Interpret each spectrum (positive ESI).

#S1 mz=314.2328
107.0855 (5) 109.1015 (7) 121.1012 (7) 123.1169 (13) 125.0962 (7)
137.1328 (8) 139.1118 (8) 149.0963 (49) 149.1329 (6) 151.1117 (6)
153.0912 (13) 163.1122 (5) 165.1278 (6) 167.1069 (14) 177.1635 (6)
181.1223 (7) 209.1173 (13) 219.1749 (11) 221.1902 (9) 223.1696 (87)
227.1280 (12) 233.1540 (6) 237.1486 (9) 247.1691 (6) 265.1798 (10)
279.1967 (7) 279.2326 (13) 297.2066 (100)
The ion is C17H32NO4+. RT = 10.2 min.
Assigned peaks: 297.2066 = C17H29O4+ (loss of NH3); 279.1967 = C17H27O3+ (loss of H2O + NH3); 265.1798 = C16H25O3+ (loss of CH7NO); 247.1691 = C16H23O2+ (loss of CH9NO2); 237.1486 = C14H21O3+ (loss of C3H11NO); 233.1540 = C15H21O2+ (loss of C2H11NO2); 227.1280 = C12H19O4+ (loss of C5H13N); 223.1696 = C14H23O2+ (loss of C3H9NO2); 221.1902 = C15H25O+ (loss of C2H7NO3); 219.1749 = C15H23O+ (loss of C2H9NO3); 181.1223 = C11H17O2+; 177.1635 = C13H21+; 167.1069 = C10H15O2+; 165.1278 = C11H17O+; 163.1122 = C11H15O+; 153.0912 = C9H13O2+; 151.1117 = C10H15O+; 149.1329 = C11H17+; 149.0963 = C10H13O+; 139.1118 = C9H15O+; 137.1328 = C10H17+; 125.0962 = C8H13O+; 123.1169 = C9H15+; 121.1012 = C9H13+; 109.1015 = C8H13+; 107.0855 = C8H11+

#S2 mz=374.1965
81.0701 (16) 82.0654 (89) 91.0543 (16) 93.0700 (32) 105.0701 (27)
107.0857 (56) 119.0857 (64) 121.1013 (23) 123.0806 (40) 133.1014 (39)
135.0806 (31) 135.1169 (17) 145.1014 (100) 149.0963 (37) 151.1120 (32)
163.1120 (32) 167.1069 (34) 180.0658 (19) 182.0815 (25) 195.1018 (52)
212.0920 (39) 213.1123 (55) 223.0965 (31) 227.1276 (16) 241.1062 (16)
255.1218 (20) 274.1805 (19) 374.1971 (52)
The ion is C21H28NO5+. RT = 9.7 min.
Assigned peaks: 374.1971 = C21H28NO5+ (precursor); 274.1805 = C17H24NO2+; 227.1276 = C12H19O4+; 223.0965 = C12H15O4+; 213.1123 = C11H17O4+; 212.0920 = C10H14NO4+; 195.1018 = C11H15O3+; 182.0815 = C9H12NO3+; 180.0658 = C9H10NO3+; 167.1069 = C10H15O2+; 163.1120 = C11H15O+; 151.1120 = C10H15O+; 149.0963 = C10H13O+; 145.1014 = C11H13+; 135.1169 = C10H15+; 135.0806 = C9H11O+; 133.1014 = C10H13+; 123.0806 = C8H11O+; 121.1013 = C9H13+; 119.0857 = C9H11+; 107.0857 = C8H11+; 105.0701 = C8H9+; 93.0700 = C7H9+; 91.0543 = C7H7+; 82.0654 = C5H8N+; 81.0701 = C6H9+

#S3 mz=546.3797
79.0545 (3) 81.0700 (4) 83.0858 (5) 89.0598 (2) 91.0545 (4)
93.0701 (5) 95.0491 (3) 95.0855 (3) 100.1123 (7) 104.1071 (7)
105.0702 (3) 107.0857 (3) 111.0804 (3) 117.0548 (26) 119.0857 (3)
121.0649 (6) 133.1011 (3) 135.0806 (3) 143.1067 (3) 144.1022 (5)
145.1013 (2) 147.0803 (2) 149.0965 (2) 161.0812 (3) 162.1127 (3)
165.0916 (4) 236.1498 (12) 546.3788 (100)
Level 3: LDGTS 22:6 | C32H51NO6 | [M+H]+. The chain is known only by its carbons and double bonds. RT = 9.8 min.
Assigned peaks: 546.3788 = C32H52NO6+ (precursor); 236.1498 = C10H22NO5+; 165.0916 = C10H13O2+; 162.1127 = C7H16NO3+; 161.0812 = C7H13O4+; 149.0965 = C10H13O+; 147.0803 = C10H11O+; 145.1013 = C11H13+; 144.1022 = C7H14NO2+; 143.1067 = C8H15O2+; 135.0806 = C9H11O+; 133.1011 = C10H13+; 121.0649 = C8H9O+; 119.0857 = C9H11+; 117.0548 = C5H9O3+; 111.0804 = C7H11O+; 107.0857 = C8H11+; 105.0702 = C8H9+; 100.1123 = C6H14N+; 95.0855 = C7H11+; 95.0491 = C6H7O+; 93.0701 = C7H9+; 91.0545 = C7H7+; 83.0858 = C6H11+; 81.0700 = C6H9+; 79.0545 = C6H7+

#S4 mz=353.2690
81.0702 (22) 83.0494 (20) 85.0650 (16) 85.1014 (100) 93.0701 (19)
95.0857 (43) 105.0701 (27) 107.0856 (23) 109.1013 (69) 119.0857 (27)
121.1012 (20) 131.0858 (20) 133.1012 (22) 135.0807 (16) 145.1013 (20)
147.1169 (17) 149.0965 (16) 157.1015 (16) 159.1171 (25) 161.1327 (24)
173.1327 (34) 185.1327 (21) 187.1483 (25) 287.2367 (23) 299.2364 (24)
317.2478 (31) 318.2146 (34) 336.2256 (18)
C21H37O4+; most likely C21H36O4 as [M+H]+. No structure assigned. RT = 9.7 min.
Assigned peaks: 317.2478 = C21H33O2+ (loss of 2 H2O); 299.2364 = C21H31O+ (loss of 3 H2O); 287.2367 = C20H31O+ (loss of CH6O3); 187.1483 = C14H19+; 185.1327 = C14H17+; 173.1327 = C13H17+; 161.1327 = C12H17+; 159.1171 = C12H15+; 157.1015 = C12H13+; 149.0965 = C10H13O+; 147.1169 = C11H15+; 145.1013 = C11H13+; 135.0807 = C9H11O+; 133.1012 = C10H13+; 131.0858 = C10H11+; 121.1012 = C9H13+; 119.0857 = C9H11+; 109.1013 = C8H13+; 107.0856 = C8H11+; 105.0701 = C8H9+; 95.0857 = C7H11+; 93.0701 = C7H9+; 85.1014 = C6H13+; 85.0650 = C5H9O+; 83.0494 = C5H7O+; 81.0702 = C6H9+

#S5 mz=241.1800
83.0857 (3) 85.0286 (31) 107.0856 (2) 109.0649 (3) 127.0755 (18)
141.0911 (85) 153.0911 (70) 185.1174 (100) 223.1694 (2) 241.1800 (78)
The ion is C14H25O3+. RT = 10.0 min.
Assigned peaks: 241.1800 = C14H25O3+ (precursor); 185.1174 = C10H17O3+ (loss of C4H8); 153.0911 = C9H13O2+ (loss of C5H12O); 141.0911 = C8H13O2+; 127.0755 = C7H11O2+; 85.0286 = C4H5O2+

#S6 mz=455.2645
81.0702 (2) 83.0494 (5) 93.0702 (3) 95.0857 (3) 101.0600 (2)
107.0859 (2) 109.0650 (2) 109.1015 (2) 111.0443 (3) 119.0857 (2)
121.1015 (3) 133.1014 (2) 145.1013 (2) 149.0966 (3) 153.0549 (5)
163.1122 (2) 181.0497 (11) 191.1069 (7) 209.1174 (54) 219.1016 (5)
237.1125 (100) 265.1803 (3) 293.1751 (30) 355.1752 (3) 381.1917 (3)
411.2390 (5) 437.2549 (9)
Best ion formula, uncertain: C24H39O8+. RT = 9.8 min.
Assigned peaks: 437.2549 = C24H37O7+ (loss of H2O); 411.2390 = C22H35O7+ (loss of C2H4O); 293.1751 = C17H25O4+; 237.1125 = C13H17O4+; 219.1016 = C13H15O3+; 209.1174 = C12H17O3+; 191.1069 = C12H15O2+; 181.0497 = C9H9O4+; 153.0549 = C8H9O3+; 83.0494 = C5H7O+

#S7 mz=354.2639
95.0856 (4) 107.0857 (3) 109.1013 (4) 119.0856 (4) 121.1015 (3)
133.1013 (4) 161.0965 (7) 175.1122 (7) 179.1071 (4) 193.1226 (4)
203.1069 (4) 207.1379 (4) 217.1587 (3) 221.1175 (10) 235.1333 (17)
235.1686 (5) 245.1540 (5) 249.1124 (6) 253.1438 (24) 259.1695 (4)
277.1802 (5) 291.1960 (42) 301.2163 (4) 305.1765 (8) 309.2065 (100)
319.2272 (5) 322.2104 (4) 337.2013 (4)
C20H36NO4+; most likely C20H32O4 as [M+NH4]+. No structure assigned. RT = 10.0 min.
Assigned peaks: 319.2272 = C20H31O3+ (loss of H2O + NH3); 309.2065 = C18H29O4+ (loss of C2H7N); 291.1960 = C18H27O3+ (loss of C2H9NO); 277.1802 = C17H25O3+ (loss of C3H11NO); 253.1438 = C14H21O4+; 235.1686 = C15H23O2+; 193.1226 = C12H17O2+; 175.1122 = C12H15O+; 161.0965 = C11H13O+; 109.1013 = C8H13+

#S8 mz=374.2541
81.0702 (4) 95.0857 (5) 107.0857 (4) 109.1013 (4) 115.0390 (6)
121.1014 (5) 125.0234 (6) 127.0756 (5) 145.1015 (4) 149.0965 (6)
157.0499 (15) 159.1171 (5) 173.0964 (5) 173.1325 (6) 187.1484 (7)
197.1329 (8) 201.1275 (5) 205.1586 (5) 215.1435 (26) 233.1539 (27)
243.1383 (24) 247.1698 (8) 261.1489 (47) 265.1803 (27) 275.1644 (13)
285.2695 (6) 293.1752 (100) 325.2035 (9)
C19H36NO6+; most likely C19H32O6 as [M+NH4]+. No structure assigned. RT = 10.1 min.
Assigned peaks: 293.1752 = C17H25O4+ (loss of C2H11NO2); 275.1644 = C17H23O3+ (loss of C2H13NO3); 265.1803 = C16H25O3+; 261.1489 = C16H21O3+; 247.1698 = C16H23O2+; 243.1383 = C16H19O2+; 205.1586 = C14H21O+; 201.1275 = C14H17O+; 197.1329 = C15H17+; 187.1484 = C14H19+; 173.1325 = C13H17+; 173.0964 = C12H13O+; 159.1171 = C12H15+; 157.0499 = C7H9O4+; 149.0965 = C10H13O+; 127.0756 = C7H11O2+; 125.0234 = C6H5O3+; 121.1014 = C9H13+; 115.0390 = C5H7O3+; 109.1013 = C8H13+; 107.0857 = C8H11+; 95.0857 = C7H11+; 81.0702 = C6H9+

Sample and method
Source given for the study: Ocean Environmental Samples
Mass spectrometer: Q Exactive
Sample metadata: method: Q Exactive LC-MS
Dataset: 220420 PlumesBlooms EnvMetabOrbi
